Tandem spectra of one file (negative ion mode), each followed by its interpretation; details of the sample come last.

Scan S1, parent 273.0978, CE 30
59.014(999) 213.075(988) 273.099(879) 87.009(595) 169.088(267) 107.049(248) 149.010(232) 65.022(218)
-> The ion is C12H17O7-. RT 108 s.
Annotated peaks: 59.014: C2H3O2-; 87.009: C3H3O3-; 149.010: C4H5O6-; 169.088: C9H13O3-; 273.099: C12H17O7- (precursor)

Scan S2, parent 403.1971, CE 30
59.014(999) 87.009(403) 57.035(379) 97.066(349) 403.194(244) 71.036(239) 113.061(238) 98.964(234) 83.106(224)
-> The ion is C19H31O9-. RT 108 s.
Annotated peaks: 57.035: C3H5O-; 59.014: C2H3O2-; 87.009: C3H3O3-; 97.066: C6H9O-; 113.061: C6H9O2-; 403.194: C19H31O9- (precursor)

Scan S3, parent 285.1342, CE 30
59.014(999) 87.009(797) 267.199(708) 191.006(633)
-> The ion is C14H21O6-. RT 109 s.
Annotated peaks: 59.014: C2H3O2-; 87.009: C3H3O3-

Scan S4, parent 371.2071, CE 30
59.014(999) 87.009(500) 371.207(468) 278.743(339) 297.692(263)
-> The ion is C19H31O7-. RT 109 s.
Annotated peaks: 59.014: C2H3O2-; 87.009: C3H3O3-; 371.207: C19H31O7- (precursor)

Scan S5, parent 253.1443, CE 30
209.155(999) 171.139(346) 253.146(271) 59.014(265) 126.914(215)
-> The ion is C14H21O4-. RT 109 s.
Annotated peaks: 59.014: C2H3O2-; 171.139: C10H19O2- (loss of C4H2O2); 209.155: C13H21O2- (loss of CO2); 253.146: C14H21O4- (precursor)

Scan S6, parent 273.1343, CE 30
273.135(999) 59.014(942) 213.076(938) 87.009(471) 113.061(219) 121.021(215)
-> The ion is C13H21O6-. RT 110 s.
Annotated peaks: 59.014: C2H3O2-; 87.009: C3H3O3-; 113.061: C6H9O2-; 273.135: C13H21O6- (precursor)

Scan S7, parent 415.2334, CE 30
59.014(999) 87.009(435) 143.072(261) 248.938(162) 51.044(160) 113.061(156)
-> The ion is C21H35O8-. RT 110 s.
Annotated peaks: 59.014: C2H3O2-; 87.009: C3H3O3-; 113.061: C6H9O2-; 143.072: C7H11O3-

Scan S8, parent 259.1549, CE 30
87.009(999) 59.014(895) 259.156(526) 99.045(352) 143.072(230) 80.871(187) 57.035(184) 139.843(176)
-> The ion is C13H23O5-. RT 110 s.
Annotated peaks: 57.035: C3H5O-; 59.014: C2H3O2-; 87.009: C3H3O3-; 99.045: C5H7O2-; 143.072: C7H11O3-; 259.156: C13H23O5- (precursor)

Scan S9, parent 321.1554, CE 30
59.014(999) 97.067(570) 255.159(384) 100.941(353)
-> The ion is C14H25O8-. RT 110 s.
Annotated peaks: 59.014: C2H3O2-; 97.067: C6H9O-

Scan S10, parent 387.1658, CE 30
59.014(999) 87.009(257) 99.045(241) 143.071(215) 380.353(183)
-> The ion is C18H27O9-. RT 110 s.
Annotated peaks: 59.014: C2H3O2-; 87.009: C3H3O3-; 99.045: C5H7O2-; 143.071: C7H11O3-

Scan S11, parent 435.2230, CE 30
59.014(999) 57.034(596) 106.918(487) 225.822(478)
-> The ion is C20H35O10-. This ion alone may not settle the call. RT 110 s.
Annotated peaks: 57.034: C3H5O-; 59.014: C2H3O2-

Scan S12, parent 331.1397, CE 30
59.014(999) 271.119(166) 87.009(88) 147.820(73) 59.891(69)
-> The ion is C15H23O8-. RT 111 s.
Annotated peaks: 59.014: C2H3O2-; 87.009: C3H3O3-; 271.119: C13H19O6- (loss of C2H4O2)

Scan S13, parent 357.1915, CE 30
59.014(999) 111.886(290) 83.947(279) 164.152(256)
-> The ion is C18H29O7-. RT 112 s.
Annotated peaks: 59.014: C2H3O2-

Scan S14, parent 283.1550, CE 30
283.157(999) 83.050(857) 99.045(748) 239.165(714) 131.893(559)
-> The ion is C15H23O5-. RT 112 s.
Annotated peaks: 83.050: C5H7O-; 99.045: C5H7O2-; 239.165: C14H23O3- (loss of CO2); 283.157: C15H23O5- (precursor)

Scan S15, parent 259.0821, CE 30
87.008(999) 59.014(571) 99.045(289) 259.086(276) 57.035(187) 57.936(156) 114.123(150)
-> The ion is C11H15O7-. RT 112 s.
Annotated peaks: 57.035: C3H5O-; 59.014: C2H3O2-; 87.008: C3H3O3-; 99.045: C5H7O2-

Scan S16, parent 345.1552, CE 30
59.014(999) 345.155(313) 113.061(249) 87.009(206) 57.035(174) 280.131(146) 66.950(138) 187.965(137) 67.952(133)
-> The ion is C16H25O8-. RT 113 s.
Annotated peaks: 57.035: C3H5O-; 59.014: C2H3O2-; 87.009: C3H3O3-; 113.061: C6H9O2-; 345.155: C16H25O8- (precursor)

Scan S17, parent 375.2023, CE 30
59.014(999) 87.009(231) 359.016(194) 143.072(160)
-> The ion is C18H31O8-. RT 113 s.
Annotated peaks: 59.014: C2H3O2-; 87.009: C3H3O3-; 143.072: C7H11O3-

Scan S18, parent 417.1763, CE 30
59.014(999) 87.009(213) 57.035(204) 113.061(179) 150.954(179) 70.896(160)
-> The ion is C19H29O10-. RT 114 s.
Annotated peaks: 57.035: C3H5O-; 59.014: C2H3O2-; 87.009: C3H3O3-; 113.061: C6H9O2-

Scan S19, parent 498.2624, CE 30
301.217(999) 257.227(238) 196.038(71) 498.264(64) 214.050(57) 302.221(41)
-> Fragments are those of a lysophosphatidylethanolamine. Mass fits LPE 20:5, C25H42NO7P, as [M-H]-. RT 114 s.
Annotated peaks: 196.038: C5H11NO5P-; 214.050: C5H13NO6P-; 257.227: C19H29-; 301.217: C20H29O2-; 498.264: C25H41NO7P- (precursor)

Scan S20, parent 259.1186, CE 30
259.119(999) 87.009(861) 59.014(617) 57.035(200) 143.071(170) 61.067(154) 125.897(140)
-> The ion is C12H19O6-. RT 114 s.
Annotated peaks: 57.035: C3H5O-; 59.014: C2H3O2-; 61.067: C3H9O-; 87.009: C3H3O3-; 143.071: C7H11O3-; 259.119: C12H19O6- (precursor)

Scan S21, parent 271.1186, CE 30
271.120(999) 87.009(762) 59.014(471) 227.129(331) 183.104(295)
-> The ion is C13H19O6-. RT 114 s.
Annotated peaks: 59.014: C2H3O2-; 87.009: C3H3O3-; 227.129: C12H19O4- (loss of CO2); 271.120: C13H19O6- (precursor)

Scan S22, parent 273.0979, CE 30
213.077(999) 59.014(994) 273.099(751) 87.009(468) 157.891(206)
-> The ion is C12H17O7-. RT 114 s.
Annotated peaks: 59.014: C2H3O2-; 87.009: C3H3O3-; 213.077: C10H13O5- (loss of C2H4O2); 273.099: C12H17O7- (precursor)

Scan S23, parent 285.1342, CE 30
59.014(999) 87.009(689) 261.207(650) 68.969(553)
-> The ion is C14H21O6-. RT 115 s.
Annotated peaks: 59.014: C2H3O2-; 87.009: C3H3O3-

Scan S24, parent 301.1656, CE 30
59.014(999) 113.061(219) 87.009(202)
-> The ion is C15H25O6-. RT 115 s.
Annotated peaks: 59.014: C2H3O2-; 87.009: C3H3O3-; 113.061: C6H9O2-

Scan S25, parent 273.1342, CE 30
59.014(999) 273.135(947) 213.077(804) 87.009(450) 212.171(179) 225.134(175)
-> The ion is C13H21O6-. RT 116 s.
Annotated peaks: 59.014: C2H3O2-; 87.009: C3H3O3-; 213.077: C10H13O5- (loss of C3H8O); 273.135: C13H21O6- (precursor)

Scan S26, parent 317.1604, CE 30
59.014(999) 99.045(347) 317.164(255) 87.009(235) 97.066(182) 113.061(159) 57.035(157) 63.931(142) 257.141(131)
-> The ion is C15H25O7-. RT 116 s.
Annotated peaks: 57.035: C3H5O-; 59.014: C2H3O2-; 87.009: C3H3O3-; 97.066: C6H9O-; 99.045: C5H7O2-; 113.061: C6H9O2-; 317.164: C15H25O7- (precursor)

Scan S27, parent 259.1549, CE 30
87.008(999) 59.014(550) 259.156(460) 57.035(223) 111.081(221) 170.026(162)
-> The ion is C13H23O5-. RT 116 s.
Annotated peaks: 57.035: C3H5O-; 59.014: C2H3O2-; 87.008: C3H3O3-; 111.081: C7H11O-; 259.156: C13H23O5- (precursor)

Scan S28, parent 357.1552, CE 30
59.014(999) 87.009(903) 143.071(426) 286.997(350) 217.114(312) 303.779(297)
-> The ion is C17H25O8-. RT 116 s.
Annotated peaks: 59.014: C2H3O2-; 87.009: C3H3O3-; 143.071: C7H11O3-

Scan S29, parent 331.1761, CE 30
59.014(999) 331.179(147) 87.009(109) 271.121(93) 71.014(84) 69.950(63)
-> The ion is C16H27O7-. RT 116 s.
Annotated peaks: 59.014: C2H3O2-; 71.014: C3H3O2-; 87.009: C3H3O3-; 331.179: C16H27O7- (precursor)

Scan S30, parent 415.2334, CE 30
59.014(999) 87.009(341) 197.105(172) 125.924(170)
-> The ion is C21H35O8-. RT 116 s.
Annotated peaks: 59.014: C2H3O2-; 87.009: C3H3O3-

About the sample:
Organism or sample type: Caenorhabditis elegans
Acquired on: Thermo Orbitrap ID-X Tribrid
Sample: time: day 1 adult; method: negative mode lipidomics, C18; medium: NGM plates with OP50, 51 mM NaCl; material: whole worms (day 1 adults); genotype: osm-8(dr170) ptr-23(dr180) double mutant; chromatography: Reversed phase; Thermo Accucore Vanquish C18+ UHPLC (100 x 2.1mm, 1.5um)
Project: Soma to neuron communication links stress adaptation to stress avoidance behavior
